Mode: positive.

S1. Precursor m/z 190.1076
peak(82.0654, 0.02) peak(84.0446, 0.02) peak(84.0808, 0.03) peak(85.0285, 0.04) peak(86.0602, 0.08)[C4H8NO+] peak(87.0443, 0.02) peak(88.0758, 0.91)[C4H10NO+] peak(90.0550, 0.03) peak(94.0654, 0.03) peak(96.0808, 0.11)[C6H10N+ loss of C2H6O4] peak(100.0755, 0.02) peak(102.0551, 0.02) peak(108.0808, 0.05)[C7H10N+ loss of CH6O4] peak(110.0601, 0.05)[C6H8NO+ loss of C2H8O3] peak(111.0442, 0.10)[C6H7O2+ loss of C2H9NO2] peak(112.0758, 0.24)[C6H10NO+ loss of C2H6O3] peak(114.0913, 0.02) peak(124.0759, 0.03) peak(126.0914, 0.08)[C7H12NO+ loss of CH2O2 + H2O] peak(129.0546, 0.02) peak(130.0500, 0.06)[C5H8NO3+ loss of C3H8O] peak(130.0863, 0.07)[C6H12NO2+ loss of C2H4O2] peak(136.0758, 0.05)[C8H10NO+ loss of 3 H2O] peak(142.0866, 0.04)[C7H12NO2+ loss of CH4O2] peak(144.1018, 0.04)[C7H14NO2+ loss of CH2O2] peak(154.0864, 0.47)[C8H12NO2+ loss of 2 H2O] peak(172.0969, 0.69)[C8H14NO3+ loss of H2O] peak(190.1075, 1.00)[precursor].
What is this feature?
Composition C8H16NO4+; not identified further. (p = 0.99). RT 32 s.

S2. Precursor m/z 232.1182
peak(85.0287, 0.03) peak(86.0600, 0.03) peak(87.0442, 0.15)[C4H7O2+] peak(88.0759, 0.42)[C4H10NO+] peak(97.0288, 0.15)[C5H5O2+] peak(100.0758, 0.22)[C5H10NO+] peak(110.0601, 0.04) peak(111.0445, 0.03) peak(112.0392, 0.08)[C5H6NO2+] peak(112.0759, 0.08)[C6H10NO+] peak(123.0916, 0.04) peak(124.0951, 0.13) peak(127.0390, 0.10)[C6H7O3+] peak(128.0706, 0.10)[C6H10NO2+] peak(129.0551, 0.03) peak(143.0578, 0.13) peak(146.0809, 0.12)[C6H12NO3+ loss of C4H6O2] peak(154.0863, 0.13)[C8H12NO2+ loss of C2H6O3] peak(161.0683, 0.04) peak(166.0863, 0.24)[C9H12NO2+ loss of CH6O3] peak(168.1019, 0.24)[C9H14NO2+ loss of CH2O2 + H2O] peak(172.0971, 0.13)[C8H14NO3+ loss of C2H4O2] peak(178.0864, 0.04) peak(191.0002, 0.09) peak(196.0971, 0.16)[C10H14NO3+ loss of 2 H2O] peak(214.1080, 1.00)[C10H16NO4+ loss of H2O] peak(214.1270, 0.17) peak(232.1182, 0.92)[precursor].
Identity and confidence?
Composition C10H18NO5+; not identified further. (p = 1.00). RT 32 s.

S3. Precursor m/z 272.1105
peak(84.9598, 0.01) peak(96.0442, 0.05)[C5H6NO+] peak(110.0575, 0.07)[C4H9NNaO+] peak(143.0315, 0.18)[C4H8NaO4+] peak(152.0683, 0.36)[C6H11NNaO2+] peak(173.0423, 0.01) peak(182.0788, 0.07)[C7H13NNaO3+ loss of C3H6O3] peak(185.0433, 0.01) peak(192.9104, 0.05) peak(201.0603, 0.01) peak(210.9204, 0.01) peak(213.0870, 0.01) peak(220.9059, 0.01) peak(232.1603, 0.01) peak(236.0894, 0.04) peak(248.9004, 0.02) peak(272.1104, 1.00)[precursor].
Which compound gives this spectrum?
Ion C10H19NNaO6+, likely [M+Na]+ of C10H19NO6; structure open. (p = 0.96). RT 33 s.
Chance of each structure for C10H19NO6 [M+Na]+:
CC(=O)C(C)NC(C=O)C(O)C(O)C(O)CO (in silico) (0.12)
CC(C)C(=O)NC(C=O)C(O)C(O)C(O)CO (0.08)
CCCC(=O)NC(C=O)C(O)C(O)C(O)CO (0.04)
other (0.76)

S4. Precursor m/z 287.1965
peak(98.0966, 0.04)[C6H12N+] peak(124.1124, 0.01) peak(140.0707, 0.01) peak(142.1227, 1.00)[C8H16NO+] peak(154.1225, 0.03) peak(166.9631, 0.02) peak(182.1178, 0.06)[C10H16NO2+] peak(200.1281, 0.80)[C10H18NO3+ loss of C4H9NO] peak(269.1858, 0.02) peak(287.1963, 0.19)[precursor].
Identity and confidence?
Ion C14H27N2O4+, likely [M+H]+ of C14H26N2O4; structure open. (p = 0.97). RT 33 s.

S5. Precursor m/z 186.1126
peak(82.0653, 0.06)[C5H8N+] peak(84.0445, 0.06)[C4H6NO+] peak(86.0603, 0.14)[C4H8NO+] peak(88.0760, 0.07)[C4H10NO+ loss of C5H6O2] peak(97.0525, 0.05) peak(98.0601, 0.32)[C5H8NO+ loss of C4H8O2] peak(99.0441, 0.07)[C5H7O2+ loss of C4H9NO] peak(99.0555, 0.07) peak(100.0758, 0.07)[C5H10NO+ loss of C4H6O2] peak(108.0812, 0.10)[C7H10N+ loss of C2H6O3] peak(112.0756, 0.10)[C6H10NO+ loss of C3H6O2] peak(113.9637, 0.07) peak(115.9543, 0.10) peak(124.0759, 0.22)[C7H10NO+ loss of C2H6O2] peak(126.0555, 0.10)[C6H8NO2+ loss of C3H8O] peak(126.0914, 0.58)[C7H12NO+ loss of C2H4O2] peak(127.0502, 0.08) peak(128.0706, 0.09)[C6H10NO2+ loss of C3H6O] peak(133.9647, 0.08) peak(138.0913, 0.06)[C8H12NO+ loss of CH4O2] peak(140.1072, 0.17)[C8H14NO+ loss of CH2O2] peak(142.0861, 0.08)[C7H12NO2+ loss of C2H4O] peak(150.0915, 0.11)[C9H12NO+ loss of 2 H2O] peak(162.9677, 0.08) peak(168.0655, 0.07) peak(168.1020, 0.63)[C9H14NO2+ loss of H2O] peak(169.0610, 0.16) peak(186.1125, 1.00)[precursor].
Identity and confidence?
Composition C9H16NO3+; not identified further. (p = 0.98). RT 34 s.

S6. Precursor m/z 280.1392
peak(84.0810, 0.07)[C5H10N+] peak(85.0286, 0.06)[C4H5O2+] peak(86.0965, 0.02) peak(97.0286, 0.03) peak(102.0914, 0.02) peak(104.1071, 0.06)[C5H14NO+] peak(110.0601, 0.02) peak(118.0861, 0.19)[C5H12NO2+] peak(127.0391, 0.07)[C6H7O3+] peak(128.0707, 0.04) peak(130.0865, 0.08)[C6H12NO2+] peak(143.0572, 0.02) peak(146.0813, 0.03) peak(150.0911, 0.02) peak(170.0812, 0.02) peak(182.0815, 0.02) peak(194.0812, 0.02) peak(196.0966, 0.02) peak(198.1123, 0.08)[C10H16NO3+ loss of CH6O4] peak(212.0918, 0.08)[C10H14NO4+ loss of CH8O3] peak(216.1235, 0.40)[C10H18NO4+ loss of CH2O2 + H2O] peak(221.0195, 0.06) peak(230.1023, 0.14)[C10H16NO5+ loss of CH6O2] peak(234.1340, 0.11)[C10H20NO5+ loss of CH2O2] peak(244.1178, 0.46)[C11H18NO5+ loss of 2 H2O] peak(248.1135, 0.06)[C10H18NO6+ loss of CH4O] peak(262.1287, 1.00)[C11H20NO6+ loss of H2O] peak(280.1385, 0.10)[precursor].
Which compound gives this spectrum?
Ion C11H22NO7+, likely [M+H]+ of C11H21NO7; structure open. Likely class: Carboxylic acids and derivatives. (p = 0.98). RT 35 s.
Chance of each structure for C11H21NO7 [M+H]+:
N-(1-Deoxy-1-fructosyl)valine, CC(C)C(NCC1(O)OC(CO)C(O)C1O)C(=O)O (0.10)
N-(1-deoxy-fructopyranos-1-yl)-valine betaine, CC(C)C(NCC1(O)OCC(O)C(O)C1O)C(=O)O (0.07)
CC(C)C(NCC(=O)C(O)C(O)C(O)CO)C(=O)O (0.05)
CC(C)C(NC(C=O)C(O)C(O)C(O)CO)C(=O)O (0.04)
other (0.74)

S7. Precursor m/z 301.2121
peak(84.0810, 0.09)[C5H10N+] peak(86.0966, 0.16)[C5H12N+] peak(111.0441, 0.02) peak(112.1123, 0.05)[C7H14N+] peak(138.1153, 0.01) peak(138.1276, 0.03) peak(140.0705, 0.04) peak(154.1229, 0.04)[C9H16NO+] peak(156.1385, 1.00)[C9H18NO+] peak(168.1385, 0.01) peak(196.1331, 0.07)[C11H18NO2+] peak(212.1287, 0.05)[C11H18NO3+ loss of C4H11NO] peak(214.1440, 0.70)[C11H20NO3+ loss of C4H9NO] peak(264.9569, 0.01) peak(283.2017, 0.14)[C15H27N2O3+ loss of H2O] peak(301.2119, 0.46)[precursor].
What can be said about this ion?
Composition C15H29N2O4+; not identified further. (p = 0.98). RT 35 s.

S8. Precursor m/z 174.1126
peak(82.0654, 0.07)[C5H8N+ loss of C3H8O3] peak(84.0446, 0.12)[C4H6NO+ loss of C4H10O2] peak(84.0810, 0.02) peak(86.0602, 0.25)[C4H8NO+ loss of C4H8O2] peak(86.0968, 0.06)[C5H12N+ loss of C3H4O3] peak(87.0443, 0.50)[C4H7O2+ loss of C4H9NO] peak(88.0758, 0.41)[C4H10NO+ loss of C4H6O2] peak(96.0808, 0.10)[C6H10N+ loss of C2H6O3] peak(98.0970, 0.03) peak(100.0754, 0.02) peak(110.0602, 0.04) peak(110.0966, 0.21)[C7H12N+ loss of CH2O2 + H2O] peak(112.0757, 0.03) peak(113.9638, 0.03) peak(114.0550, 0.08)[C5H8NO2+ loss of C3H8O] peak(114.0914, 0.13)[C6H12NO+ loss of C2H4O2] peak(115.0758, 0.02) peak(126.0913, 0.06)[C7H12NO+ loss of CH4O2] peak(128.0702, 0.12)[C6H10NO2+ loss of C2H6O] peak(128.1070, 0.41)[C7H14NO+ loss of CH2O2] peak(132.9583, 0.02) peak(138.0914, 0.43)[C8H12NO+ loss of 2 H2O] peak(144.1021, 0.08)[C7H14NO2+ loss of CH2O] peak(150.9692, 0.03) peak(155.9745, 0.03) peak(156.0658, 0.31) peak(156.1021, 1.00)[C8H14NO2+ loss of H2O] peak(174.1127, 1.00)[precursor].
What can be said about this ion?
Ion C8H16NO3+, likely [M+H]+ of C8H15NO3; structure open. (p = 0.87). RT 35 s.

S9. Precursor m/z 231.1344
peak(84.0445, 0.01) peak(86.0603, 0.03) peak(86.0965, 0.04)[C5H12N+] peak(97.0758, 0.01) peak(109.0760, 0.01) peak(114.0914, 0.11)[C6H12NO+] peak(123.0918, 0.76)[C7H11N2+] peak(128.9504, 0.02) peak(135.0917, 0.03) peak(136.0996, 0.02) peak(140.0702, 0.01) peak(149.1074, 0.02) peak(153.1022, 0.06)[C8H13N2O+ loss of C2H6O3] peak(177.1020, 0.01) peak(195.1129, 0.10)[C10H15N2O2+ loss of 2 H2O] peak(213.0892, 0.03) peak(213.1235, 1.00)[C10H17N2O3+ loss of H2O] peak(231.1342, 0.41)[precursor].
What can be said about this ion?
Ion C10H19N2O4+, likely [M+H]+ of C10H18N2O4; structure open. (p = 0.84). RT 36 s.

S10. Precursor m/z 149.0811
peak(84.9600, 0.01) peak(85.0650, 1.00)[C5H9O+ loss of CH2O2 + H2O] peak(89.9401, 0.03) peak(95.0492, 0.09)[C6H7O+ loss of 3 H2O] peak(107.9504, 0.03) peak(113.0597, 0.50)[C6H9O2+ loss of 2 H2O] peak(125.9609, 0.04) peak(130.9664, 0.05) peak(131.0702, 0.03).
Best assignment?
Composition C6H13O4+; not identified further. (p = 1.00). RT 36 s.

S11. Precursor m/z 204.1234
peak(84.0445, 0.07)[C4H6NO+] peak(84.0808, 0.03) peak(85.0286, 0.06)[C4H5O2+] peak(86.0601, 0.12)[C4H8NO+] peak(87.0441, 0.03) peak(88.0759, 0.30)[C4H10NO+] peak(98.0599, 0.14)[C5H8NO+] peak(99.0440, 0.18)[C5H7O2+] peak(100.0756, 0.07)[C5H10NO+] peak(108.0808, 0.03) peak(112.0757, 0.20)[C6H10NO+ loss of C3H8O3] peak(114.0913, 0.03) peak(117.0550, 0.12)[C5H9O3+ loss of C4H9NO] peak(124.0758, 0.13)[C7H10NO+ loss of C2H8O3] peak(126.0551, 0.18)[C6H8NO2+ loss of C3H10O2] peak(126.0915, 0.33)[C7H12NO+ loss of C2H6O3] peak(130.0863, 0.06)[C6H12NO2+ loss of C3H6O2] peak(142.0865, 0.17)[C7H12NO2+ loss of C2H6O2] peak(144.0653, 0.03) peak(144.1020, 0.11)[C7H14NO2+ loss of C2H4O2] peak(145.0496, 0.52)[C6H9O4+ loss of C3H9N] peak(154.0865, 0.03) peak(160.0977, 0.03) peak(168.1022, 0.22)[C9H14NO2+ loss of 2 H2O] peak(172.0965, 0.07)[C8H14NO3+ loss of CH4O] peak(186.0762, 0.09) peak(186.1126, 1.00)[C9H16NO3+ loss of H2O] peak(204.1231, 0.93)[precursor].
Identity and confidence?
Composition C9H18NO4+; not identified further. (p = 0.99). RT 37 s.

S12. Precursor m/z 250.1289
peak(85.0288, 0.02)[C4H5O2+] peak(88.0759, 0.37)[C4H10NO+] peak(90.9480, 0.02) peak(97.0285, 0.12)[C5H5O2+] peak(99.0444, 0.03)[C5H7O2+] peak(100.0759, 0.17)[C5H10NO+] peak(105.0368, 0.02) peak(112.0392, 0.03) peak(112.0755, 0.02)[C6H10NO+] peak(127.0388, 0.06)[C6H7O3+] peak(131.9740, 0.02) peak(138.0529, 0.02) peak(140.0710, 0.02)[C7H10NO2+] peak(143.0579, 0.08) peak(153.9699, 0.02) peak(154.0862, 0.08)[C8H12NO2+ loss of C2H8O4] peak(158.0810, 0.03) peak(161.0690, 0.02) peak(166.0867, 0.15)[C9H12NO2+ loss of CH8O4] peak(170.0811, 0.02) peak(172.0967, 0.04)[C8H14NO3+ loss of C2H6O3] peak(184.0971, 0.03)[C9H14NO3+ loss of CH6O3] peak(186.1132, 0.07)[C9H16NO3+ loss of CH2O2 + H2O] peak(204.0040, 0.03) peak(214.1075, 1.00)[C10H16NO4+ loss of 2 H2O] peak(222.0125, 0.03) peak(232.1181, 0.85)[C10H18NO5+ loss of H2O] peak(250.1287, 0.09)[precursor].
Annotation?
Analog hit: a known compound | CC(O)CNC(C=O)C(O)C(O)C(O)CO | [M+H]+ | delta +12.0000 | +C. Likely C10H19NO6, observed as [M+H]+. The link is tentative. RT 38 s.

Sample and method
Organism or sample type: Serratia plymuthica
Mass spectrometer: Q-Exactive
Preparation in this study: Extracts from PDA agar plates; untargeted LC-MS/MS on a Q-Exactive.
Medium: PDA agar
Treatment: monoculture
Study: Fusarium - Serratia Interaction
Repository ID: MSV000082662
